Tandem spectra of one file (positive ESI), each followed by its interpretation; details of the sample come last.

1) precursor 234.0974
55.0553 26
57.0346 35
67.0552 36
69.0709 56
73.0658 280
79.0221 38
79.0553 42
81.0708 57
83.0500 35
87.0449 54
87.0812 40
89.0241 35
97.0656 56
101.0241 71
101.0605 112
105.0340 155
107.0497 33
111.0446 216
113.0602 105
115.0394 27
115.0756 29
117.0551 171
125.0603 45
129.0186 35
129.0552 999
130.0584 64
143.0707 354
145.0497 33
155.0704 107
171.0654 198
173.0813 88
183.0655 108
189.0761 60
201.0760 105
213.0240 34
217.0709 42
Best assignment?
C9H16NO6+; most likely C9H12O6 as [M+NH4]+. No structure assigned. Retention time: 2.9 min.
Peaks:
m/z 69.0709 C5H9+
m/z 73.0658 C4H9O+
m/z 79.0553 C6H7+
m/z 81.0708 C6H9+
m/z 87.0449 C4H7O2+
m/z 97.0656 C6H9O+
m/z 101.0241 C4H5O3+
m/z 101.0605 C5H9O2+
m/z 105.0340 C7H5O+
m/z 111.0446 C6H7O2+
m/z 113.0602 C6H9O2+
m/z 117.0551 C5H9O3+
m/z 125.0603 C7H9O2+
m/z 129.0552 C6H9O3+
m/z 155.0704 C8H11O3+
m/z 171.0654 C8H11O4+
m/z 173.0813 C8H13O4+
m/z 189.0761 C8H13O5+
m/z 217.0709 C9H13O6+

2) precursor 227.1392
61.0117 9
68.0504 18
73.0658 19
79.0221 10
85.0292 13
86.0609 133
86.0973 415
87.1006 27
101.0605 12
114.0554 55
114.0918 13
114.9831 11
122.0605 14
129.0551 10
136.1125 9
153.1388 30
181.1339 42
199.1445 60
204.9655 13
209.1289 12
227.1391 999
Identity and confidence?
C11H19N2O3+; most likely C11H18N2O3 as [M+H]+. No structure assigned. Class: Carboxylic acids and derivatives. Retention time: 2.9 min.
Peaks:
m/z 68.0504 C4H6N+
m/z 73.0658 C4H9O+
m/z 86.0609 C4H8NO+
m/z 86.0973 C5H12N+
m/z 114.0554 C5H8NO2+
m/z 153.1388 C9H17N2+
m/z 181.1339 C10H17N2O+
m/z 199.1445 C10H19N2O2+
m/z 227.1391 C11H19N2O3+ precursor
Chance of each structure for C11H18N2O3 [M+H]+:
CCC(C)C1NC(=O)C2C(O)CCN2C1=O: 6%
CC(C)CC1NC(=O)C2C(O)CCN2C1=O: 4%
none of these: 90%

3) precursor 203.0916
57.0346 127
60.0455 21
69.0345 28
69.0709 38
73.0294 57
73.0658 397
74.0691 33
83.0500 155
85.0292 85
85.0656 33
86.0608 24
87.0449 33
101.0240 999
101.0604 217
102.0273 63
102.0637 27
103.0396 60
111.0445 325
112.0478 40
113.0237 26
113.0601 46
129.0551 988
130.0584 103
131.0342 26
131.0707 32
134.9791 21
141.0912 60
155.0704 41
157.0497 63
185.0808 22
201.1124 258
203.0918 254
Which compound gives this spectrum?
The ion is C9H15O5+. Retention time: 2.9 min.
Peaks:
m/z 57.0346 C3H5O+
m/z 73.0294 C3H5O2+
m/z 73.0658 C4H9O+
m/z 83.0500 C5H7O+
m/z 85.0292 C4H5O2+
m/z 101.0240 C4H5O3+
m/z 101.0604 C5H9O2+
m/z 103.0396 C4H7O3+
m/z 111.0445 C6H7O2+
m/z 113.0601 C6H9O2+
m/z 129.0551 C6H9O3+
m/z 141.0912 C8H13O2+
m/z 155.0704 C8H11O3+
m/z 157.0497 C7H9O4+
m/z 203.0918 C9H15O5+ precursor

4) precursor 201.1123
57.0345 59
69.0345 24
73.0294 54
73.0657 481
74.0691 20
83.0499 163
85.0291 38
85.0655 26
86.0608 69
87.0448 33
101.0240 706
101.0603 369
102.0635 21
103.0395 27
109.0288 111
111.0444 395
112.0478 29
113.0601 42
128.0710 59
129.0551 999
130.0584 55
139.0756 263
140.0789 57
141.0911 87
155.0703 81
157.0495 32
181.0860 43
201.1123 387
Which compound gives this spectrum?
The ion is C10H17O4+. Retention time: 2.9 min.
Peaks:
m/z 57.0345 C3H5O+
m/z 73.0294 C3H5O2+
m/z 73.0657 C4H9O+
m/z 83.0499 C5H7O+
m/z 101.0240 C4H5O3+
m/z 101.0603 C5H9O2+
m/z 109.0288 C6H5O2+
m/z 111.0444 C6H7O2+
m/z 113.0601 C6H9O2+
m/z 129.0551 C6H9O3+
m/z 139.0756 C8H11O2+
m/z 141.0911 C8H13O2+
m/z 155.0703 C8H11O3+
m/z 201.1123 C10H17O4+ precursor
Chance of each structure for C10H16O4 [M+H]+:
1,6-dioxacyclododecane-7,12-dione, O=C1CCCCC(=O)OCCCCO1: 10%
none of these: 90%

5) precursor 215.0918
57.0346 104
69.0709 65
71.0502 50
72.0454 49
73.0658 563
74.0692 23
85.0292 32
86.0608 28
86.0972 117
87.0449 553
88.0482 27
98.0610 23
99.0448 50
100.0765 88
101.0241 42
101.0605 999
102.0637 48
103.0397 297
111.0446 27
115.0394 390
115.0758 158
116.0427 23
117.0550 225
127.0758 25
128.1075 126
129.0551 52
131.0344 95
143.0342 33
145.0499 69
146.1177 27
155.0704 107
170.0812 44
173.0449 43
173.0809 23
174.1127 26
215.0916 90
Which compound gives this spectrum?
Level 4: C10H15O5+. Retention time: 2.9 min.
Peaks:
m/z 57.0346 C3H5O+
m/z 69.0709 C5H9+
m/z 71.0502 C4H7O+
m/z 73.0658 C4H9O+
m/z 87.0449 C4H7O2+
m/z 99.0448 C5H7O2+
m/z 101.0241 C4H5O3+
m/z 101.0605 C5H9O2+
m/z 103.0397 C4H7O3+
m/z 115.0394 C5H7O3+
m/z 115.0758 C6H11O2+
m/z 117.0550 C5H9O3+
m/z 129.0551 C6H9O3+
m/z 131.0344 C5H7O4+
m/z 145.0499 C6H9O4+
m/z 155.0704 C8H11O3+
m/z 173.0449 C7H9O5+
m/z 215.0916 C10H15O5+ precursor

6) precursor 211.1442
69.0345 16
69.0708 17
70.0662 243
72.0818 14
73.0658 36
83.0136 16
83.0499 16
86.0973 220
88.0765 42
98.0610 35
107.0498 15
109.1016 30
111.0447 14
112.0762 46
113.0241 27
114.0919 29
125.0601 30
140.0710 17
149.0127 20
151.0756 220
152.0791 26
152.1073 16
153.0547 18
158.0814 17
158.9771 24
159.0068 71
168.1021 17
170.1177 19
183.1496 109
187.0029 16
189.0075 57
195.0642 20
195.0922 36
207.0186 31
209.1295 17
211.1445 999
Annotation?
The ion is C11H19N2O2+. Class: Carboxylic acids and derivatives. Retention time: 3.0 min.
Peaks:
m/z 69.0345 C4H5O+
m/z 69.0708 C5H9+
m/z 70.0662 C4H8N+
m/z 72.0818 C4H10N+
m/z 73.0658 C4H9O+
m/z 83.0136 C4H3O2+
m/z 83.0499 C5H7O+
m/z 86.0973 C5H12N+
m/z 88.0765 C4H10NO+
m/z 98.0610 C5H8NO+
m/z 107.0498 C7H7O+
m/z 109.1016 C8H13+
m/z 111.0447 C6H7O2+
m/z 112.0762 C6H10NO+
m/z 114.0919 C6H12NO+
m/z 125.0601 C7H9O2+
m/z 140.0710 C7H10NO2+
m/z 151.0756 C9H11O2+
m/z 152.1073 C9H14NO+
m/z 168.1021 C9H14NO2+
m/z 170.1177 C9H16NO2+
m/z 183.1496 C10H19N2O+
m/z 211.1445 C11H19N2O2+ precursor

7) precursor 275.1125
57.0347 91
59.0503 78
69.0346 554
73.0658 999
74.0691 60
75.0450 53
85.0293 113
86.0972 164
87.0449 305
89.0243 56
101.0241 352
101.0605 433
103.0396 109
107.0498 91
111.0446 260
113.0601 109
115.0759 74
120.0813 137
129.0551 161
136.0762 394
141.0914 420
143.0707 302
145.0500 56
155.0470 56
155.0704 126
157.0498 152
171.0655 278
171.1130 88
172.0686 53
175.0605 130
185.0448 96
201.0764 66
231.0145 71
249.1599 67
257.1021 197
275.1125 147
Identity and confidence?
Level 4: C12H19O7+. Retention time: 3.0 min.
Peaks:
m/z 57.0347 C3H5O+
m/z 59.0503 C3H7O+
m/z 69.0346 C4H5O+
m/z 73.0658 C4H9O+
m/z 75.0450 C3H7O2+
m/z 85.0293 C4H5O2+
m/z 87.0449 C4H7O2+
m/z 89.0243 C3H5O3+
m/z 101.0241 C4H5O3+
m/z 101.0605 C5H9O2+
m/z 103.0396 C4H7O3+
m/z 107.0498 C7H7O+
m/z 111.0446 C6H7O2+
m/z 113.0601 C6H9O2+
m/z 115.0759 C6H11O2+
m/z 129.0551 C6H9O3+
m/z 141.0914 C8H13O2+
m/z 145.0500 C6H9O4+
m/z 155.0704 C8H11O3+
m/z 157.0498 C7H9O4+
m/z 171.0655 C8H11O4+
m/z 175.0605 C7H11O5+
m/z 185.0448 C8H9O5+
m/z 201.0764 C9H13O5+
m/z 257.1021 C12H17O6+
m/z 275.1125 C12H19O7+ precursor

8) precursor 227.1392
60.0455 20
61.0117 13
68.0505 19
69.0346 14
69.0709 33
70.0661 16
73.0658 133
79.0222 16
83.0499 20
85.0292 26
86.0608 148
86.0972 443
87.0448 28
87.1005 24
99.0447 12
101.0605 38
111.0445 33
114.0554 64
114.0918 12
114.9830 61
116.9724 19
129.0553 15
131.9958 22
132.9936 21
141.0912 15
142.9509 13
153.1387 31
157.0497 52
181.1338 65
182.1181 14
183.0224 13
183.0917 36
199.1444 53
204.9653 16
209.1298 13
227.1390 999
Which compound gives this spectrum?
C11H19N2O3+; most likely C11H18N2O3 as [M+H]+. No structure assigned. Class: Carboxylic acids and derivatives. Retention time: 3.3 min.
Peaks:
m/z 60.0455 C2H6NO+
m/z 68.0505 C4H6N+
m/z 69.0709 C5H9+
m/z 73.0658 C4H9O+
m/z 83.0499 C5H7O+
m/z 85.0292 C4H5O2+
m/z 86.0608 C4H8NO+
m/z 86.0972 C5H12N+
m/z 87.0448 C4H7O2+
m/z 101.0605 C5H9O2+
m/z 111.0445 C6H7O2+
m/z 114.0554 C5H8NO2+
m/z 153.1387 C9H17N2+
m/z 181.1338 C10H17N2O+
m/z 199.1444 C10H19N2O2+
m/z 227.1390 C11H19N2O3+ precursor
Chance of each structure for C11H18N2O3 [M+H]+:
CCC(C)C1NC(=O)C2C(O)CCN2C1=O: 6%
CC(C)CC1NC(=O)C2C(O)CCN2C1=O: 4%
none of these: 90%

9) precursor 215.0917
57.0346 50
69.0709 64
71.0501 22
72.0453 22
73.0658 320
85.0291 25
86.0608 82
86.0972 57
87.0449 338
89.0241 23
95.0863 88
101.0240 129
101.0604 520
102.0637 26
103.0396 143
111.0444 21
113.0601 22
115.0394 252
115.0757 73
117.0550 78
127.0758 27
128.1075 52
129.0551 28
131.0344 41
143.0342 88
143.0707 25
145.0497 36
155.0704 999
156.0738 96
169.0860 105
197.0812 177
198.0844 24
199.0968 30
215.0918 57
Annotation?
Tentative composition C10H15O5+. Retention time: 3.3 min.
Peaks:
m/z 57.0346 C3H5O+
m/z 69.0709 C5H9+
m/z 73.0658 C4H9O+
m/z 87.0449 C4H7O2+
m/z 95.0863 C7H11+
m/z 101.0240 C4H5O3+
m/z 101.0604 C5H9O2+
m/z 103.0396 C4H7O3+
m/z 115.0394 C5H7O3+
m/z 115.0757 C6H11O2+
m/z 117.0550 C5H9O3+
m/z 131.0344 C5H7O4+
m/z 143.0342 C6H7O4+
m/z 155.0704 C8H11O3+
m/z 169.0860 C9H13O3+
m/z 197.0812 C10H13O4+
m/z 215.0918 C10H15O5+ precursor

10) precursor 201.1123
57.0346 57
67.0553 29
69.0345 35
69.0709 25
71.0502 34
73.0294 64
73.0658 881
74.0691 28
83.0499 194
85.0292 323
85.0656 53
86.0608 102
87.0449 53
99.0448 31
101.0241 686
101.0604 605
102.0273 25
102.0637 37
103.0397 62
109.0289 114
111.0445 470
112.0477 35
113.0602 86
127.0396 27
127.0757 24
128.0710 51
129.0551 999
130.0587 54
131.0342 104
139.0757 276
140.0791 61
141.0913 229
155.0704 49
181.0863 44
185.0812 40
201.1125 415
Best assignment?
The ion is C10H17O4+. Retention time: 3.3 min.
Peaks:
m/z 57.0346 C3H5O+
m/z 73.0294 C3H5O2+
m/z 73.0658 C4H9O+
m/z 83.0499 C5H7O+
m/z 85.0292 C4H5O2+
m/z 85.0656 C5H9O+
m/z 87.0449 C4H7O2+
m/z 101.0241 C4H5O3+
m/z 101.0604 C5H9O2+
m/z 103.0397 C4H7O3+
m/z 109.0289 C6H5O2+
m/z 111.0445 C6H7O2+
m/z 113.0602 C6H9O2+
m/z 129.0551 C6H9O3+
m/z 131.0342 C5H7O4+
m/z 139.0757 C8H11O2+
m/z 141.0913 C8H13O2+
m/z 155.0704 C8H11O3+
m/z 201.1125 C10H17O4+ precursor

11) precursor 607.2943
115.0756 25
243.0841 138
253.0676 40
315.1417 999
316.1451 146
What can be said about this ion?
No confident match or formula. Retention time: 3.3 min.

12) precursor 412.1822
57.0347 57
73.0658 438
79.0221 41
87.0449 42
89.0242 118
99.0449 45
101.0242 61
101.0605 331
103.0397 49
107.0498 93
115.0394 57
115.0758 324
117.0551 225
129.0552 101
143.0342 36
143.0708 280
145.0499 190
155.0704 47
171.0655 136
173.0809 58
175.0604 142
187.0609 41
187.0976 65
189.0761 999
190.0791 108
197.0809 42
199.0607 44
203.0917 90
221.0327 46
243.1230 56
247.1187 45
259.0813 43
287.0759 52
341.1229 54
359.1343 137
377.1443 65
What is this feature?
C16H30NO11+; most likely C16H26O11 as [M+NH4]+. No structure assigned. Retention time: 3.4 min.
Peaks:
m/z 57.0347 C3H5O+
m/z 73.0658 C4H9O+
m/z 87.0449 C4H7O2+
m/z 89.0242 C3H5O3+
m/z 99.0449 C5H7O2+
m/z 101.0242 C4H5O3+
m/z 101.0605 C5H9O2+
m/z 103.0397 C4H7O3+
m/z 107.0498 C7H7O+
m/z 115.0394 C5H7O3+
m/z 115.0758 C6H11O2+
m/z 117.0551 C5H9O3+
m/z 129.0552 C6H9O3+
m/z 145.0499 C6H9O4+
m/z 155.0704 C8H11O3+
m/z 171.0655 C8H11O4+
m/z 173.0809 C8H13O4+
m/z 175.0604 C7H11O5+
m/z 187.0609 C8H11O5+
m/z 187.0976 C9H15O4+
m/z 189.0761 C8H13O5+
m/z 197.0809 C10H13O4+
m/z 199.0607 C9H11O5+
m/z 203.0917 C9H15O5+
m/z 243.1230 C12H19O5+
m/z 247.1187 C11H19O6+
m/z 341.1229 C16H21O8+
m/z 359.1343 C16H23O9+
m/z 377.1443 C16H25O10+

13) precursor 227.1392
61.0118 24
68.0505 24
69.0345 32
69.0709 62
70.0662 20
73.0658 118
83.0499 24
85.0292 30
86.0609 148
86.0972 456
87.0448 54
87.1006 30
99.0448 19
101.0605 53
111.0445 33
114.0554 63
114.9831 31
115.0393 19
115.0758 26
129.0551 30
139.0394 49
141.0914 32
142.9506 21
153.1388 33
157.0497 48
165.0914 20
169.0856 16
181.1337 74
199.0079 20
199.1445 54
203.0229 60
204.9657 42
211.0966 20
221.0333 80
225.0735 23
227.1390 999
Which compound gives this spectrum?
C11H19N2O3+; most likely C11H18N2O3 as [M+H]+. No structure assigned. Class: Carboxylic acids and derivatives. Retention time: 3.4 min.
Peaks:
m/z 68.0505 C4H6N+
m/z 69.0345 C4H5O+
m/z 69.0709 C5H9+
m/z 70.0662 C4H8N+
m/z 73.0658 C4H9O+
m/z 83.0499 C5H7O+
m/z 85.0292 C4H5O2+
m/z 86.0609 C4H8NO+
m/z 86.0972 C5H12N+
m/z 87.0448 C4H7O2+
m/z 99.0448 C5H7O2+
m/z 101.0605 C5H9O2+
m/z 111.0445 C6H7O2+
m/z 114.0554 C5H8NO2+
m/z 115.0393 C5H7O3+
m/z 115.0758 C6H11O2+
m/z 129.0551 C6H9O3+
m/z 139.0394 C7H7O3+
m/z 141.0914 C8H13O2+
m/z 153.1388 C9H17N2+
m/z 165.0914 C10H13O2+
m/z 181.1337 C10H17N2O+
m/z 199.1445 C10H19N2O2+
m/z 227.1390 C11H19N2O3+ precursor
Chance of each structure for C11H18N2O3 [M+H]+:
CCC(C)C1NC(=O)C2C(O)CCN2C1=O: 6%
CC(C)CC1NC(=O)C2C(O)CCN2C1=O: 4%
none of these: 90%

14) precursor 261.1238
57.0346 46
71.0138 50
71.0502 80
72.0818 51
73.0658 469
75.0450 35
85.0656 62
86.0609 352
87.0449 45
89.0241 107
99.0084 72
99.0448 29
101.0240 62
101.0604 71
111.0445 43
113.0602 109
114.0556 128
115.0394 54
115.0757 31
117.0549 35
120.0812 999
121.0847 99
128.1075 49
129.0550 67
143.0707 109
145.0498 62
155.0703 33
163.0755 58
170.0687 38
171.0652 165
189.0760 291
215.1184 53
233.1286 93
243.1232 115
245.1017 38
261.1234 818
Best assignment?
C14H17N2O3+; most likely C14H16N2O3 as [M+H]+. No structure assigned. Retention time: 3.6 min.
Peaks:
m/z 57.0346 C3H5O+
m/z 71.0138 C3H3O2+
m/z 71.0502 C4H7O+
m/z 72.0818 C4H10N+
m/z 73.0658 C4H9O+
m/z 85.0656 C5H9O+
m/z 86.0609 C4H8NO+
m/z 87.0449 C4H7O2+
m/z 89.0241 C3H5O3+
m/z 99.0084 C4H3O3+
m/z 101.0240 C4H5O3+
m/z 101.0604 C5H9O2+
m/z 111.0445 C6H7O2+
m/z 113.0602 C6H9O2+
m/z 114.0556 C5H8NO2+
m/z 115.0394 C5H7O3+
m/z 120.0812 C8H10N+
m/z 129.0550 C6H9O3+
m/z 163.0755 C10H11O2+
m/z 215.1184 C13H15N2O+
m/z 233.1286 C13H17N2O2+
m/z 261.1234 C14H17N2O3+ precursor
Chance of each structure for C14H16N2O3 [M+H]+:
cyclo(Phe-4-Hyp), O=C1C(Cc2ccccc2)N=C(O)C2CC(O)CN12: 20%
cyclo(-L-Phe-D-6-Hyp), O=C1C(Cc2ccccc2)N=C(O)C2(O)CCCN12: 16%
none of these: 64%

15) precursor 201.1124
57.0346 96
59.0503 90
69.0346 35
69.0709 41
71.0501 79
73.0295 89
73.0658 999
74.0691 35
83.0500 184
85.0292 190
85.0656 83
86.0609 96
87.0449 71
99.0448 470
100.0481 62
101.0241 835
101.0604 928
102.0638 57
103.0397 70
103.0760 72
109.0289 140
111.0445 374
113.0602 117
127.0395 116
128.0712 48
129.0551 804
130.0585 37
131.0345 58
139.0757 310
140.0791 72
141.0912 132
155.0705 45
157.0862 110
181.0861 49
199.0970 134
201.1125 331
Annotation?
The ion is C10H17O4+. Retention time: 3.6 min.
Peaks:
m/z 57.0346 C3H5O+
m/z 59.0503 C3H7O+
m/z 69.0709 C5H9+
m/z 71.0501 C4H7O+
m/z 73.0295 C3H5O2+
m/z 73.0658 C4H9O+
m/z 83.0500 C5H7O+
m/z 85.0292 C4H5O2+
m/z 85.0656 C5H9O+
m/z 87.0449 C4H7O2+
m/z 99.0448 C5H7O2+
m/z 101.0241 C4H5O3+
m/z 101.0604 C5H9O2+
m/z 103.0397 C4H7O3+
m/z 103.0760 C5H11O2+
m/z 109.0289 C6H5O2+
m/z 111.0445 C6H7O2+
m/z 113.0602 C6H9O2+
m/z 127.0395 C6H7O3+
m/z 129.0551 C6H9O3+
m/z 131.0345 C5H7O4+
m/z 139.0757 C8H11O2+
m/z 141.0912 C8H13O2+
m/z 155.0705 C8H11O3+
m/z 157.0862 C8H13O3+
m/z 201.1125 C10H17O4+ precursor

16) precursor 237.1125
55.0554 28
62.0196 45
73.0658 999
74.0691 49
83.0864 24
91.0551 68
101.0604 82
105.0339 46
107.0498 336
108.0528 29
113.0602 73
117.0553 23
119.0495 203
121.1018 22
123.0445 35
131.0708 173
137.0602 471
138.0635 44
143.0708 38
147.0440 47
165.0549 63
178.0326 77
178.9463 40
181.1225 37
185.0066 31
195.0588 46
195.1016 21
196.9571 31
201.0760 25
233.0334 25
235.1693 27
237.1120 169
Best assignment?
C13H17O4+; most likely C13H16O4 as [M+H]+. No structure assigned. Retention time: 3.6 min.
Peaks:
m/z 73.0658 C4H9O+
m/z 91.0551 C7H7+
m/z 101.0604 C5H9O2+
m/z 105.0339 C7H5O+
m/z 107.0498 C7H7O+
m/z 113.0602 C6H9O2+
m/z 119.0495 C8H7O+
m/z 131.0708 C6H11O3+
m/z 137.0602 C8H9O2+
m/z 147.0440 C9H7O2+
m/z 165.0549 C9H9O3+
m/z 237.1120 C13H17O4+ precursor

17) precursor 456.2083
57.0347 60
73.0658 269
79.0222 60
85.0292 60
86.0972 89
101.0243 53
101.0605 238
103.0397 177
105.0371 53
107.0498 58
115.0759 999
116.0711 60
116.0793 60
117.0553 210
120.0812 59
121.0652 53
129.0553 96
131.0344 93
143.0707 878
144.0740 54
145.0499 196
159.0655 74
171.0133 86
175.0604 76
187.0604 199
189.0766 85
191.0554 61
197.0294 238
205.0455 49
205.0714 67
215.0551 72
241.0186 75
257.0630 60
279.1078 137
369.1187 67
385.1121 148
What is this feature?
C18H34NO12+; most likely C18H30O12 as [M+NH4]+. No structure assigned. Retention time: 3.6 min.
Peaks:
m/z 57.0347 C3H5O+
m/z 73.0658 C4H9O+
m/z 85.0292 C4H5O2+
m/z 101.0243 C4H5O3+
m/z 101.0605 C5H9O2+
m/z 103.0397 C4H7O3+
m/z 107.0498 C7H7O+
m/z 115.0759 C6H11O2+
m/z 117.0553 C5H9O3+
m/z 121.0652 C8H9O+
m/z 129.0553 C6H9O3+
m/z 131.0344 C5H7O4+
m/z 145.0499 C6H9O4+
m/z 159.0655 C7H11O4+
m/z 171.0133 C3H7O8+
m/z 175.0604 C7H11O5+
m/z 187.0604 C8H11O5+
m/z 189.0766 C8H13O5+
m/z 191.0554 C7H11O6+
m/z 197.0294 C5H9O8+
m/z 205.0714 C8H13O6+
m/z 215.0551 C9H11O6+
m/z 241.0186 C6H9O10+
m/z 279.1078 C11H19O8+

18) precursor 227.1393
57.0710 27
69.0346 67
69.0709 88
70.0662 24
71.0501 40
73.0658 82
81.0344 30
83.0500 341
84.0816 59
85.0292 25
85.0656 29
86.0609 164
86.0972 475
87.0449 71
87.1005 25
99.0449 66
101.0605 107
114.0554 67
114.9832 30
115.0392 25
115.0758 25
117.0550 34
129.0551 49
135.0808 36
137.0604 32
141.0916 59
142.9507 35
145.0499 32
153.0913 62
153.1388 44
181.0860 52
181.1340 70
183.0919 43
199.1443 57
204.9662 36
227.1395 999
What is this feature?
C11H19N2O3+; most likely C11H18N2O3 as [M+H]+. No structure assigned. Class: Carboxylic acids and derivatives. Retention time: 3.6 min.
Peaks:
m/z 57.0710 C4H9+
m/z 69.0346 C4H5O+
m/z 69.0709 C5H9+
m/z 70.0662 C4H8N+
m/z 71.0501 C4H7O+
m/z 73.0658 C4H9O+
m/z 81.0344 C5H5O+
m/z 83.0500 C5H7O+
m/z 84.0816 C5H10N+
m/z 85.0292 C4H5O2+
m/z 85.0656 C5H9O+
m/z 86.0609 C4H8NO+
m/z 86.0972 C5H12N+
m/z 87.0449 C4H7O2+
m/z 99.0449 C5H7O2+
m/z 101.0605 C5H9O2+
m/z 114.0554 C5H8NO2+
m/z 115.0392 C5H7O3+
m/z 115.0758 C6H11O2+
m/z 117.0550 C5H9O3+
m/z 129.0551 C6H9O3+
m/z 135.0808 C9H11O+
m/z 137.0604 C8H9O2+
m/z 141.0916 C8H13O2+
m/z 153.0913 C9H13O2+
m/z 153.1388 C9H17N2+
m/z 181.0860 C10H13O3+
m/z 181.1340 C10H17N2O+
m/z 199.1443 C10H19N2O2+
m/z 227.1395 C11H19N2O3+ precursor

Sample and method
Organism or sample type: Fusarium fujikuroi
Instrument: Q Exactive
Material: culture extract
Medium: high-nitrogen ICI medium (60 mM NH4NO3)
Treatment: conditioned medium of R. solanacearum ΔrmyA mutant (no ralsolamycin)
Study: Fusarium
Keywords: Co-Culture 10% ICI 100% ICI
